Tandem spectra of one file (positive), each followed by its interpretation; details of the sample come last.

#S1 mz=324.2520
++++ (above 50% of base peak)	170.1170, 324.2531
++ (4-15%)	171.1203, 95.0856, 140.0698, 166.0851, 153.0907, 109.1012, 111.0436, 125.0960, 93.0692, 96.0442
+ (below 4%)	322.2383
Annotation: Main product ions: 170.1170 C9H16NO2+, 95.0856 C7H11+. The ion is C19H34NO3+. Estimated probability 0.96. Retention time: 847 s.

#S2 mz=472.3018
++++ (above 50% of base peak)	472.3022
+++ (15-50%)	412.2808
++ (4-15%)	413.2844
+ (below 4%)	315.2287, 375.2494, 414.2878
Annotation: Main product ions: 412.2808 C24H39NNaO3+, 315.2287 C19H32NaO2+. Likely formula C26H43NO5 ([M+Na]+, ion C26H43NNaO5+). Estimated probability 0.98. Retention time: 843 s.

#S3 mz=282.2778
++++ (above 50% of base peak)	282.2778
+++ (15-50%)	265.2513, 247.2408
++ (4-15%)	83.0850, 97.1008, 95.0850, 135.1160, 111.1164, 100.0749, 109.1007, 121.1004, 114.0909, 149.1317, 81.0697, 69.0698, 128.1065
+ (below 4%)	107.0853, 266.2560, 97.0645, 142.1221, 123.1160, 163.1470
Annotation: Fragment formulas: 265.2513 C18H33O+, 247.2408 C18H31+, 97.1008 C7H13+, 83.0850 C6H11+. The ion is C18H36NO+. Class: Fatty Acyls. Possibly formed in the source. Estimated probability 1.00. Retention time: 845 s.

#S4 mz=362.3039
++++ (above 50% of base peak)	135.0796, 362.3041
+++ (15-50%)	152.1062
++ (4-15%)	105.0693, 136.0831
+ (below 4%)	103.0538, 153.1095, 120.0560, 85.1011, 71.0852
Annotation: Main product ions: 152.1062 C9H14NO+, 135.0796 C9H11O+, 105.0693 C8H9+. The ion is C23H40NO2+. Estimated probability 1.00. Retention time: 838 s.

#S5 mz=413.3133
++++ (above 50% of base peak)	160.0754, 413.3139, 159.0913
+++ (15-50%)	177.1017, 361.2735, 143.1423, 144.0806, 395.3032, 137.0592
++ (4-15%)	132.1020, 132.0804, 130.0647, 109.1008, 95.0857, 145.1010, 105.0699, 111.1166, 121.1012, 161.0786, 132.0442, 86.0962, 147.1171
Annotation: Peaks explained: 177.1017 C10H13N2O+, 160.0754 C10H10NO+, 159.0913 C10H11N2+. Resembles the [M+H]+ spectrum of FA 18:1 amide of serotonin (m/z 441.3476); the precursor differs by -C2H4. Formula C26H40N2O2, [M+H]+. The formula is firmer than the structure. Retention time: 851 s.

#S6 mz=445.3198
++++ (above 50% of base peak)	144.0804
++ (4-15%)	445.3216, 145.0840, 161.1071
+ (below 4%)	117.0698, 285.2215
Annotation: Fragments: 161.1071 C10H13N2+, 144.0804 C10H10N+. Likely formula C30H40N2O ([M+H]+, ion C30H41N2O+). Estimated probability 0.96. Retention time: 857 s.

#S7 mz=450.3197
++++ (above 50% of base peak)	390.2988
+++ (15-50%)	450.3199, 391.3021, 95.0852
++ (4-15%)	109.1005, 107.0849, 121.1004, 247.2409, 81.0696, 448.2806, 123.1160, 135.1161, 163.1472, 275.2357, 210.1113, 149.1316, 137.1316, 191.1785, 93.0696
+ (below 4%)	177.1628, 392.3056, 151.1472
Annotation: Peaks explained: 390.2988 C24H40NO3+, 95.0852 C7H11+. The ion is C26H44NO5+. Estimated probability 0.99. Retention time: 841 s.

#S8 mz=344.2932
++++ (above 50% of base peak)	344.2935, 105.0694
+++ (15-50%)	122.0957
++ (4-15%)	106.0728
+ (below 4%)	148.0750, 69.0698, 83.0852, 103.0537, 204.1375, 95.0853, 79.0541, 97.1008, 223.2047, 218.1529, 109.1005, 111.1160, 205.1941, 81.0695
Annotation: Peaks explained: 148.0750 C9H10NO+, 122.0957 C8H12N+, 105.0694 C8H9+, 103.0537 C8H7+, 83.0852 C6H11+, 69.0698 C5H9+. Level 3: related to FA 18:1 amide of phenethylamine, with -C3H6 (-42.0470 Da). Formula C23H37NO, [M+H]+. Reads as C3H6 fewer (shorter chain). Treat the relationship as a lead only. Retention time: 841 s.

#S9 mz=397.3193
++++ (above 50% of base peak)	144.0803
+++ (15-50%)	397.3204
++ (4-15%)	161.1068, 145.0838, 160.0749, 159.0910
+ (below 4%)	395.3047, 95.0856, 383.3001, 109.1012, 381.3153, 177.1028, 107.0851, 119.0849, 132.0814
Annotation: Peaks explained: 161.1068 C10H13N2+, 160.0749 C10H10NO+, 159.0910 C10H11N2+, 144.0803 C10H10N+. Likely formula C26H40N2O ([M+H]+, ion C26H41N2O+). Class: Indoles and derivatives. Estimated probability 0.90. Retention time: 857 s.

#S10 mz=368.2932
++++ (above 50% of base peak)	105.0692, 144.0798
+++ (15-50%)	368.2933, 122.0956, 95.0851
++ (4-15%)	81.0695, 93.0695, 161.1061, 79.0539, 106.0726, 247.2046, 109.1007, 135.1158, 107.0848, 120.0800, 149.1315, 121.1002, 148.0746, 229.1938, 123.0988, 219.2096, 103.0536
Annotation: Fragment formulas: 144.0798 C10H10N+, 122.0956 C8H12N+, 105.0692 C8H9+. The ion is C25H38NO+. Estimated probability 0.98. Retention time: 834 s.

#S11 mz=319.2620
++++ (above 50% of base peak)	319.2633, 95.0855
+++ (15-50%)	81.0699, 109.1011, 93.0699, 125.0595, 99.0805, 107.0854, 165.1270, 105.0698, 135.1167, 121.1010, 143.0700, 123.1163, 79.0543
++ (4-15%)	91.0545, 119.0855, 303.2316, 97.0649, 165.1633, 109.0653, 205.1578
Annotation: Fragment formulas: 109.1011 C8H13+, 95.0855 C7H11+, 81.0699 C6H9+. The ion is C21H35O2+. Estimated probability 0.99. Retention time: 856 s.

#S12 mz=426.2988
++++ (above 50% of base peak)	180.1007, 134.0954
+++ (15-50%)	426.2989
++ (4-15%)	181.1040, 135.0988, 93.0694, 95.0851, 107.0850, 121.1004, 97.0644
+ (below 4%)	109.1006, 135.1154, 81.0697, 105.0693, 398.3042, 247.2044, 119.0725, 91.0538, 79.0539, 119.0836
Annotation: Assigned ions: 180.1007 C10H14NO2+, 134.0954 C9H12N+, 121.1004 C9H13+, 107.0850 C8H11+, 95.0851 C7H11+, 93.0694 C7H9+. The ion is C27H40NO3+. Estimated probability 0.99. Retention time: 833 s.

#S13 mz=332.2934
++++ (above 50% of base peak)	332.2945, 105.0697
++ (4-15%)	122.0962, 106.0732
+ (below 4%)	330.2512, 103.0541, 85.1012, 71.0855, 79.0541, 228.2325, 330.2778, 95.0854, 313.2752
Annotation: Main product ions: 122.0962 C8H12N+, 105.0697 C8H9+. The ion is C22H38NO+. Estimated probability 1.00. Retention time: 848 s.

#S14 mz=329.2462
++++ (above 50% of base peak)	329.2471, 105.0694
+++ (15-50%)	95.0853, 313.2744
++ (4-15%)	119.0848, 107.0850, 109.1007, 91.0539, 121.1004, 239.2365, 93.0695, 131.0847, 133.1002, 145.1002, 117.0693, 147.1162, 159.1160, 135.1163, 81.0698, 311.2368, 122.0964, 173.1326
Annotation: The ion is C22H33O2+. Estimated probability 1.00. Retention time: 847 s.

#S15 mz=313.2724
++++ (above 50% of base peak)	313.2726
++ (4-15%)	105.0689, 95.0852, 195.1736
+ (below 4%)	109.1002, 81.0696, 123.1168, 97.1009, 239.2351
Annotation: Main product ions: 195.1736 C13H23O+, 109.1002 C8H13+, 105.0689 C8H9+, 95.0852 C7H11+. The ion is C19H37O3+. Estimated probability 1.00. Retention time: 840 s.

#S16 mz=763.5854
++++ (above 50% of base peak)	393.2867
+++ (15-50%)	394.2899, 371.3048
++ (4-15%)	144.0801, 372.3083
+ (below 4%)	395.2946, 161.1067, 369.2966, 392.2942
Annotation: The ion is C48H76N4NaO2+. This ion alone may not settle the call. Estimated probability 0.98. Retention time: 823 s.

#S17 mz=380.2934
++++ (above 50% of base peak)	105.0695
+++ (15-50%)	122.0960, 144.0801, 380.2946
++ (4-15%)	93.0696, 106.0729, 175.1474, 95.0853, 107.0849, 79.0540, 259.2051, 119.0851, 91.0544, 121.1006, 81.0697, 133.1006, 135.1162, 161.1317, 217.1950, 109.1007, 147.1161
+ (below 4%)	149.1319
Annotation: Fragments: 175.1474 C13H19+, 122.0960 C8H12N+, 105.0695 C8H9+, 93.0696 C7H9+. Tentative: FA 18:4 amide of phenethylamine (C26H37NO, [M+H]+). The chain is known only by its carbons and double bonds. Retention time: 846 s.

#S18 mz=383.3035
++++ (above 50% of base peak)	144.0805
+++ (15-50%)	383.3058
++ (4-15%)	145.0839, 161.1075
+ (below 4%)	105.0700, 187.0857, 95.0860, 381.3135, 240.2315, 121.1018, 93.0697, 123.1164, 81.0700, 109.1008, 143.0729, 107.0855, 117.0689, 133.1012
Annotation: Assigned ions: 161.1075 C10H13N2+, 144.0805 C10H10N+. Likely formula C25H38N2O ([M+H]+, ion C25H39N2O+). Estimated probability 0.95. Retention time: 857 s.

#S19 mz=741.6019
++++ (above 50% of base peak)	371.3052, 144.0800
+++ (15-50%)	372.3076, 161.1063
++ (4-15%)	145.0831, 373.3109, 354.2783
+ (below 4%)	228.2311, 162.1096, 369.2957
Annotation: Peaks explained: 371.3052 C24H39N2O+, 161.1063 C10H13N2+, 144.0800 C10H10N+. The ion is C48H77N4O2+. Estimated probability 1.00. Retention time: 822 s.

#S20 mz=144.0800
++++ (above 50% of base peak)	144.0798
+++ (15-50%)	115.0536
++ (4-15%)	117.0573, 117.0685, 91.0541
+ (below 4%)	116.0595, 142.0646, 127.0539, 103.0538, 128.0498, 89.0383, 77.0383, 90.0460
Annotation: Assigned ions: 127.0539 C10H7+, 115.0536 C9H7+, 103.0538 C8H7+, 91.0541 C7H7+. The ion is C10H10N+. Class: Indoles and derivatives. Estimated probability 1.00. Possibly an in-source product of S19. Retention time: 824 s.

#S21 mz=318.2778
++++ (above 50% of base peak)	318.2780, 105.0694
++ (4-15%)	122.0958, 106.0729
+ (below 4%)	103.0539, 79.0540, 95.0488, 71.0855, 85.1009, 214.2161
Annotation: The ion is C21H36NO+. Estimated probability 1.00. Retention time: 831 s.

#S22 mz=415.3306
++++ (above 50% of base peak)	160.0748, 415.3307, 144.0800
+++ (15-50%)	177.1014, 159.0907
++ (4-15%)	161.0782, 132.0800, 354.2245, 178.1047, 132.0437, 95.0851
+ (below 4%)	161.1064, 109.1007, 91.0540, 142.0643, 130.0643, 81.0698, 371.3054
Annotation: Fragment formulas: 177.1014 C10H13N2O+, 160.0748 C10H10NO+, 159.0907 C10H11N2+, 144.0800 C10H10N+, 132.0800 C9H10N+, 132.0437 C8H6NO+. The ion is C26H43N2O2+. Estimated probability 1.00. Retention time: 826 s.

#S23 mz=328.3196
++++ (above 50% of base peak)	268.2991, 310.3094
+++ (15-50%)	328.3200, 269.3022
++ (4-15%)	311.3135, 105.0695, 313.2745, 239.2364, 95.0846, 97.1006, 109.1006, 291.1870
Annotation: Assigned ions: 310.3094 C20H40NO+, 268.2991 C18H38N+. Likely formula C20H41NO2 ([M+H]+, ion C20H42NO2+). Estimated probability 0.82. Retention time: 837 s.
Candidates for C20H41NO2 [M+H]+, with the chance of each: N-[(2S,3R)-3-hydroxyoctadecan-2-yl]acetamide, CCCCCCCCCCCCCCCC(O)C(C)NC(C)=O, p=0.10; N-(18-hydroxyoctadecyl)acetamide, CC(=O)NCCCCCCCCCCCCCCCCCCO, p=0.07; NAE 18:0, CCCCCCCCCCCCCCCCCC(=O)NCCO, p=0.04; none of these, p=0.79

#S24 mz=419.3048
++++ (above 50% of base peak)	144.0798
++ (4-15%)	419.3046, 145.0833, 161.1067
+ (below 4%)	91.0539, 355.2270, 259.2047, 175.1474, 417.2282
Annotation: Assigned ions: 161.1067 C10H13N2+, 144.0798 C10H10N+. The ion is C28H39N2O+. Estimated probability 0.99. Retention time: 821 s.

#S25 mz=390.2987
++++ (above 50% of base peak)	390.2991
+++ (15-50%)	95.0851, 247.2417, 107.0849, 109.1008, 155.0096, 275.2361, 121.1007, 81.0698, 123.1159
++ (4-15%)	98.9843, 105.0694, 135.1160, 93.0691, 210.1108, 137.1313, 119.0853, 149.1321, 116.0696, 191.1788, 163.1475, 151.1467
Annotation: Assigned ions: 275.2361 C19H31O+, 247.2417 C18H31+, 121.1007 C9H13+, 109.1008 C8H13+, 107.0849 C8H11+, 95.0851 C7H11+. The ion is C24H40NO3+. Estimated probability 0.96. Retention time: 845 s.

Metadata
Sample origin: Callyspongia (sponge)
Preparation in this study: Freeze-dried sponge tissue extracted in dichloromethane-methanol 1:1, resuspended in methanol; C18 reversed-phase UPLC, Bruker ImpactII Qq-TOF, positive ESI, data-dependent MS/MS.
Setting: Solomon Islands
Method: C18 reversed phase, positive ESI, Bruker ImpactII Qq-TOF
Material: frozen sponge tissue
Extract: dichloromethane-methanol (1:1)
Study: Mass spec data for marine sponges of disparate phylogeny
Keywords: Marine sponge, Natural products
Repository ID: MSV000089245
